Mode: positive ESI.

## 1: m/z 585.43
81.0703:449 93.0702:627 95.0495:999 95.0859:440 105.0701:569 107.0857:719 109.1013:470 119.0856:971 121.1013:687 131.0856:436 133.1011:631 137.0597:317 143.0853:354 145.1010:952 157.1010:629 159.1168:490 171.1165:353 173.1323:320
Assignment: Formula only (level 4): C40H56O3, [M+H]+. Observed at 8.3 min.
Peaks:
  173.1323: C13H17+
  171.1165: C13H15+
  159.1168: C12H15+
  157.1010: C12H13+
  145.1010: C11H13+
  143.0853: C11H11+
  137.0597: C8H9O2+
  131.0856: C10H11+
  119.0856: C9H11+
  109.1013: C8H13+
  107.0857: C8H11+
  105.0701: C8H9+
  95.0859: C7H11+
  95.0495: C6H7O+
  93.0702: C7H9+
  81.0703: C6H9+

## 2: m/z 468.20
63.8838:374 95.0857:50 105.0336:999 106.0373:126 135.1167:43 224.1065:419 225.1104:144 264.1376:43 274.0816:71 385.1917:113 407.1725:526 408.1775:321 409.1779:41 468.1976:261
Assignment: No confident match or formula. Observed at 4.7 min.

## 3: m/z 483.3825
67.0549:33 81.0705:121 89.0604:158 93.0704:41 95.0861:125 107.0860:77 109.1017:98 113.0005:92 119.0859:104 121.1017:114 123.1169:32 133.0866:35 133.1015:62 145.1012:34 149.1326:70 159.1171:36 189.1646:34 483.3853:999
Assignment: Formula C32H50O3 ([M+H]+), rings plus double bonds: 8. No structure assigned. Observed at 7.4 min.
Peaks:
  483.3853: precursor
  189.1646: C14H21+
  159.1171: C12H15+
  149.1326: C11H17+
  145.1012: C11H13+
  123.1169: C9H15+
  119.0859: C9H11+
  109.1017: C8H13+
  107.0860: C8H11+
  95.0861: C7H11+
  93.0704: C7H9+
  81.0705: C6H9+
  67.0549: C5H7+

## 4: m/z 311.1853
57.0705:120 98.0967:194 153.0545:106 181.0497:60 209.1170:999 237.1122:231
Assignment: C18H26NO2, [M+Na]+: pranolium or an isomer (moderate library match). CC(C)[N+](C)(C)CC(O)COc1cccc2ccccc12. Compound class: Naphthalenes. Observed at 4.5 min.
Peaks:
  237.1122: C14H16NNaO+•
  209.1170: C13H16NNa+•
  153.0545: C9H8NNa+•
  57.0705: C4H9+

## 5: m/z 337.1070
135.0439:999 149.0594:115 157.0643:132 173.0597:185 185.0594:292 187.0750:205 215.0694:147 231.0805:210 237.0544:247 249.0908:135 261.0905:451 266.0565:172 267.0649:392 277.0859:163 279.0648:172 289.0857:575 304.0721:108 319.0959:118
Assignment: [M+H-H2O]+ of Sesamin (C20H18O6); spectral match. c1cc2c(cc1C1OCC3C(c4ccc5c(c4)OCO5)OCC13)OCO2. Observed at 4.8 min.
Peaks:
  319.0959: C20H15O4+ (H2O lost)
  304.0721: C19H12O4+•
  289.0857: C19H13O3+ (CH4O2 lost)
  279.0648: C17H11O4+ (C3H6O lost)
  277.0859: C18H13O3+ (C2H4O2 lost)
  267.0649: C16H11O4+ (C4H6O lost)
  266.0565: C16H10O4+•
  261.0905: C18H13O2+ (C2H4O3 lost)
  249.0908: C17H13O2+ (C3H4O3 lost)
  237.0544: C15H9O3+ (C5H8O2 lost)
  231.0805: C17H11O+ (C3H6O4 lost)
  187.0750: C12H11O2+ (C8H6O3 lost)
  185.0594: C12H9O2+ (C8H8O3 lost)
  173.0597: C11H9O2+ (C9H8O3 lost)
  157.0643: C11H9O+ (C9H8O4 lost)
  149.0594: C9H9O2+ (C11H8O3 lost)
  135.0439: C8H7O2+

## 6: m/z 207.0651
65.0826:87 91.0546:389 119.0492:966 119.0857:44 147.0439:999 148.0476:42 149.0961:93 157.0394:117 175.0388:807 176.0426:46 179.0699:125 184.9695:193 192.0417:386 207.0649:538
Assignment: Level 2: Sinapic acid | C11H12O5 | [M+H-H2O]+ | COc1cc(C=CC(=O)O)cc(OC)c1O No standard was run, so an isomer is possible. Observed at 1.3 min.
Peaks:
  207.0649: precursor
  192.0417: C10H8O4+•
  179.0699: C10H11O3+ (CO lost)
  175.0388: C10H7O3+ (CH4O lost)
  147.0439: C9H7O2+ coumaroyl acylium
  119.0492: C8H7O+ (C3H4O3 lost)
  91.0546: C7H7+ benzyl/tropylium

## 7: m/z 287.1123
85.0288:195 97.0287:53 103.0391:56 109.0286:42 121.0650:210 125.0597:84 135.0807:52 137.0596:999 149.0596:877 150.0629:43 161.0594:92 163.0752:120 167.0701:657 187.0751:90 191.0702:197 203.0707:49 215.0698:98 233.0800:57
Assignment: Formula C13H18O7, ion [M+H]+. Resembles 2-(hydroxymethyl)-6-(3-hydroxy-5-methylphenoxy)oxane-3,4,5-triol (Cc1cc(O)cc(OC2OC(CO)C(O)C(O)C2O)c1) but not peak for peak; possibly an isomer. Class: Organooxygen compounds. Observed at 1.2 min.
Peaks:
  233.0800: C13H13O4+ (3 H2O lost)
  215.0698: C13H11O3+ (H8O4 lost)
  203.0707: C12H11O3+ (CH8O4 lost)
  191.0702: C11H11O3+ (C2H8O4 lost)
  187.0751: C12H11O2+ (CH8O5 lost)
  167.0701: C9H11O3+ (C4H8O4 lost)
  163.0752: C10H11O2+ (C3H8O5 lost)
  161.0594: C10H9O2+ (C3H10O5 lost)
  149.0596: C9H9O2+ (C4H10O5 lost)
  137.0596: C8H9O2+ (C5H10O5 lost)
  135.0807: C9H11O+ (C4H8O6 lost)
  125.0597: C7H9O2+ (C6H10O5 lost)
  121.0650: C8H9O+ (C5H10O6 lost)
  109.0286: C6H5O2+ (C7H14O5 lost)
  97.0287: C5H5O2+ (C8H14O5 lost)
  85.0288: C4H5O2+

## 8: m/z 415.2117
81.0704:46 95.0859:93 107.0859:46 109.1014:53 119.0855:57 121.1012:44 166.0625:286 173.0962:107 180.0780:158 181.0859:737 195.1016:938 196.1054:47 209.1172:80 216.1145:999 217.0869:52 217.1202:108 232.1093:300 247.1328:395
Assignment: Neutral formula C24H32O7 ([M+H-H2O]+); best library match 3,4-dimethyl-2,5-bis(3,4,5-trimethoxyphenyl)oxolane, SMILES COc1cc(C2OC(c3cc(OC)c(OC)c(OC)c3)C(C)C2C)cc(OC)c1OC. Class: Lignans, neolignans and related compounds / Furanoid lignans. Observed at 5.3 min.
Peaks:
  247.1328: C15H19O3+ (C9H12O3 lost)
  232.1093: C14H16O3+•
  217.0869: C13H13O3+ (C11H18O3 lost)
  216.1145: C14H16O2+•
  209.1172: C12H17O3+
  195.1016: C11H15O3+
  181.0859: C10H13O3+
  180.0780: C10H12O3+•
  173.0962: C12H13O+
  166.0625: C9H10O3+•
  119.0855: C9H11+

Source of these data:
Source: Euphorbiaceae
Mass spectrometer: Q-Exactive Plus
Preparation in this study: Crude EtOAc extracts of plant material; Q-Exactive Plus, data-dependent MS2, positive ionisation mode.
This injection: material: plant crude extract; extract: ethyl acetate; setting: New Caledonia; method: Q-Exactive Plus, ddMS2, positive mode
Dataset: New Caledonian Euphorbiaceae part1
Keywords: euphorbiaceae, new-caledonia
Accession: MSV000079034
